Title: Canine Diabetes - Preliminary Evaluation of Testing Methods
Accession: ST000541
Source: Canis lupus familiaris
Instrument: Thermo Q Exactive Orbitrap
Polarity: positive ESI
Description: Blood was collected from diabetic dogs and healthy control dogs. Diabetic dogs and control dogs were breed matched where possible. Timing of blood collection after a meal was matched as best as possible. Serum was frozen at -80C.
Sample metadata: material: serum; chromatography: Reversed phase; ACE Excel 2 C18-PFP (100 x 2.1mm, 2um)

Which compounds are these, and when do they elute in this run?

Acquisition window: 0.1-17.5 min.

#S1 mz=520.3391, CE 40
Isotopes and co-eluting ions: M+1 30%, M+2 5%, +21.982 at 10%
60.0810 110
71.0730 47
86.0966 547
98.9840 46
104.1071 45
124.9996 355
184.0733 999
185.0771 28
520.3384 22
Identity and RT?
Fragment formulas: 184.0733 C5H15NO4P+, 124.9996 C2H6O4P+, 86.0966 C5H12N+, 60.0810 C3H10N+. Lipid: LPC 18:2 (C26H50NO7P, [M+H]+). Observed at 13.0 min.

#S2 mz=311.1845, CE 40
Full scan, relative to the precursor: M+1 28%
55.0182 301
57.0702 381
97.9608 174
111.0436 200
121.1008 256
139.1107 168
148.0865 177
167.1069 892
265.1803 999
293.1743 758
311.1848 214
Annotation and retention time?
Tentative composition C17H27O5+. Confidence 0.73. Observed at 12.5 min.

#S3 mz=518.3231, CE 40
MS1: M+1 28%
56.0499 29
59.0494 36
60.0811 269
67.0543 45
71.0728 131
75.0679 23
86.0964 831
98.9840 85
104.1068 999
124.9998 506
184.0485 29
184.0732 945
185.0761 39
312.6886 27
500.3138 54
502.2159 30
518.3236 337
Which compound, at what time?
Fragment formulas: 184.0732 C5H15NO4P+, 104.1068 C5H14NO+, 86.0964 C5H12N+. lysophosphatidylcholine; LPC 18:3; C26H48NO7P; [M+H]+. Observed at 12.7 min.

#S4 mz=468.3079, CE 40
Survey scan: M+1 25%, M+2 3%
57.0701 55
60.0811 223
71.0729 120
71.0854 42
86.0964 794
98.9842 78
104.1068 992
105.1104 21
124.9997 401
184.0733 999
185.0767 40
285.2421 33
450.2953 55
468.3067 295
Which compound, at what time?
Assigned ions: 184.0733 C5H15NO4P+, 104.1068 C5H14NO+, 86.0964 C5H12N+. Level 3: LPC 14:0 | C22H46NO7P | [M+H]+. Observed at 12.6 min.

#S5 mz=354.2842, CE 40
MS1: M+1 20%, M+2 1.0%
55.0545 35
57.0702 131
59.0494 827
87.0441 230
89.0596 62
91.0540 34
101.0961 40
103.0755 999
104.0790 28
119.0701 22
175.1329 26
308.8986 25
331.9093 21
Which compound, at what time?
Likely formula C17H36O6 ([M+NH4]+, ion C17H40NO6+). Class: Organooxygen compounds. Confidence 0.94. Observed at 12.4 min.
Possible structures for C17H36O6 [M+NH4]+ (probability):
  CCCCOCCOCCOCOCCOCCOCCCC (0.42)
  not listed (0.58)

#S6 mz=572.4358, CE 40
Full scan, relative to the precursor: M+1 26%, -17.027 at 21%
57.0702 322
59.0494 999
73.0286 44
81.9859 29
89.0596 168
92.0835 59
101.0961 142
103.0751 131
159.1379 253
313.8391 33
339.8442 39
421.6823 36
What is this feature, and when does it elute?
Main product ions: 159.1379 C9H19O2+, 103.0751 C5H11O2+, 101.0961 C6H13O+, 89.0596 C4H9O2+, 59.0494 C3H7O+, 57.0702 C4H9+. Likely formula C28H58O10 ([M+NH4]+, ion C28H62NO10+). Confidence 0.91. Observed at 11.9 min.

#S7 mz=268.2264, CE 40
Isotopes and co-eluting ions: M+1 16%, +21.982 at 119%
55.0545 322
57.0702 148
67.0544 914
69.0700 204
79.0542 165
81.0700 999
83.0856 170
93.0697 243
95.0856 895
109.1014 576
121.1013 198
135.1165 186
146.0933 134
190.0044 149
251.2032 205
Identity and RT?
Assigned ions: 95.0856 C7H11+, 81.0700 C6H9+, 67.0544 C5H7+. Ion formula C16H30NO2+; adduct and structure open. Confidence 0.98. Observed at 12.7 min.

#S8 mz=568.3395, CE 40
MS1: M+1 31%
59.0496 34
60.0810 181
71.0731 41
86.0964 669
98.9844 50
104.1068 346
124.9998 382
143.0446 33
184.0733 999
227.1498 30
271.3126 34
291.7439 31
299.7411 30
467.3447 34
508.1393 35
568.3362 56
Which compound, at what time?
Main product ions: 184.0733 C5H15NO4P+, 124.9998 C2H6O4P+, 104.1068 C5H14NO+, 98.9844 H4O4P+, 86.0964 C5H12N+, 60.0810 C3H10N+. [M+H]+ of LPC 22:6, C30H50NO7P (rule-based lipid annotation). Observed at 13.0 min.

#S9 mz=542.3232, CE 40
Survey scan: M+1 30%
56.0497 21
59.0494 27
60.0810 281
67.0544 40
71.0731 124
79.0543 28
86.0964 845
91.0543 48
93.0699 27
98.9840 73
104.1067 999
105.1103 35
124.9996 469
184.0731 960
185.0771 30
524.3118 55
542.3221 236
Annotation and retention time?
Peaks explained: 184.0731 C5H15NO4P+, 104.1067 C5H14NO+, 86.0964 C5H12N+. Level 3: LPC 20:5 | C28H48NO7P | [M+H]+. Observed at 12.7 min.

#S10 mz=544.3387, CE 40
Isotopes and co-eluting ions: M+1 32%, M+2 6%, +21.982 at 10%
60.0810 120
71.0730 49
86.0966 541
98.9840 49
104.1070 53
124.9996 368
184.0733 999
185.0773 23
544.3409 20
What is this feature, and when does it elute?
Assigned ions: 184.0733 C5H15NO4P+, 124.9996 C2H6O4P+, 86.0966 C5H12N+. Level 3: LPC 20:4 | C28H50NO7P | [M+H]+. Observed at 13.0 min.

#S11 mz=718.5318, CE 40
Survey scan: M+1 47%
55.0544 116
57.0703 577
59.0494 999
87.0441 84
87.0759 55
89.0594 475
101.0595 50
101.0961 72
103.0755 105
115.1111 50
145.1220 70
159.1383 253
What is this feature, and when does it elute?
Peaks explained: 89.0594 C4H9O2+, 59.0494 C3H7O+, 57.0703 C4H9+. Likely formula C35H72O13 ([M+NH4]+, ion C35H76NO13+). Class: Organooxygen compounds. Confidence 0.93. Observed at 12.1 min.

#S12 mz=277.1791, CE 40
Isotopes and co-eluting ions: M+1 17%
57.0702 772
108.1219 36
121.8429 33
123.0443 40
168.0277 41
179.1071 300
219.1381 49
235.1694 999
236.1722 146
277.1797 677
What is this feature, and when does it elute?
Fragment formulas: 235.1694 C15H23O2+, 219.1381 C14H19O2+, 179.1071 C11H15O2+, 57.0702 C4H9+. Ion formula C17H25O3+; adduct and structure open. Confidence 0.99. Observed at 12.1 min.

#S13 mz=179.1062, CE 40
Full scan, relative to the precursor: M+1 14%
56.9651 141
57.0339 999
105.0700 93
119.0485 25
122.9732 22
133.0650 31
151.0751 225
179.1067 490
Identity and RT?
Main product ions: 151.0751 C9H11O2+, 57.0339 C3H5O+. Likely formula C11H14O2 ([M+H]+, ion C11H15O2+). Confidence 0.95. Observed at 12.6 min.
Possible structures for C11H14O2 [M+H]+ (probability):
  1-(4-ethoxyphenyl)propan-1-one, CCOc1ccc(C(=O)CC)cc1 (0.19)
  5-phenylvaleric acid, O=C(O)CCCCc1ccccc1 (0.05)
  not listed (0.76)

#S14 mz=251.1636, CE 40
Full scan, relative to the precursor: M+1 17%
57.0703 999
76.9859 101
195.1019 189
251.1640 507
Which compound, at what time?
Main product ions: 195.1019 C11H15O3+, 57.0703 C4H9+. Ion formula C15H23O3+; adduct and structure open. Confidence 0.97. Observed at 12.9 min.
Possible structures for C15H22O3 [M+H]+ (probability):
  3,5-Di-Tert-Butyl-4-Hydroxybenzoic Acid, CC(C)(C)c1cc(C(=O)O)cc(C(C)(C)C)c1O (0.49)
  2,4-ditert-butyl-3,6-dihydroxybenzaldehyde, CC(C)(C)c1cc(O)c(C=O)c(C(C)(C)C)c1O (0.08)
  3,5-ditert-butyl-2-hydroxybenzoic acid, CC(C)(C)c1cc(C(=O)O)c(O)c(C(C)(C)C)c1 (0.06)
  not listed (0.37)

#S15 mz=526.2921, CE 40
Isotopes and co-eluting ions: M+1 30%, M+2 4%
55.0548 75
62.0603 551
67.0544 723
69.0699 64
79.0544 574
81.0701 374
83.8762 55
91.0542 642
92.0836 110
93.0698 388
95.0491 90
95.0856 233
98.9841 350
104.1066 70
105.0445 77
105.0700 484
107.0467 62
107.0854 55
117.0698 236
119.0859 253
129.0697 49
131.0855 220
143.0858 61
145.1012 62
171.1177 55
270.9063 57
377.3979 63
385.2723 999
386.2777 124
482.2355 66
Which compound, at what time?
Assigned ions: 91.0542 C7H7+, 67.0544 C5H7+. Level 3: LPE 22:6 | C27H44NO7P | [M+H]+. Observed at 13.1 min.

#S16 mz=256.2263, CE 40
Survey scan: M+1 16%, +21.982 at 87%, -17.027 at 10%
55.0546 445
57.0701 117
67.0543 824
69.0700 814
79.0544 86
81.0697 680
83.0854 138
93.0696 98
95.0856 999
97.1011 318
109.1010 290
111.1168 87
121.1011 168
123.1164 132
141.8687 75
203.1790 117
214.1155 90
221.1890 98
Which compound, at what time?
Fragments: 95.0856 C7H11+, 69.0700 C5H9+, 67.0543 C5H7+. Likely formula C15H26O2 ([M+NH4]+, ion C15H30NO2+). Confidence 0.85. Observed at 12.6 min.
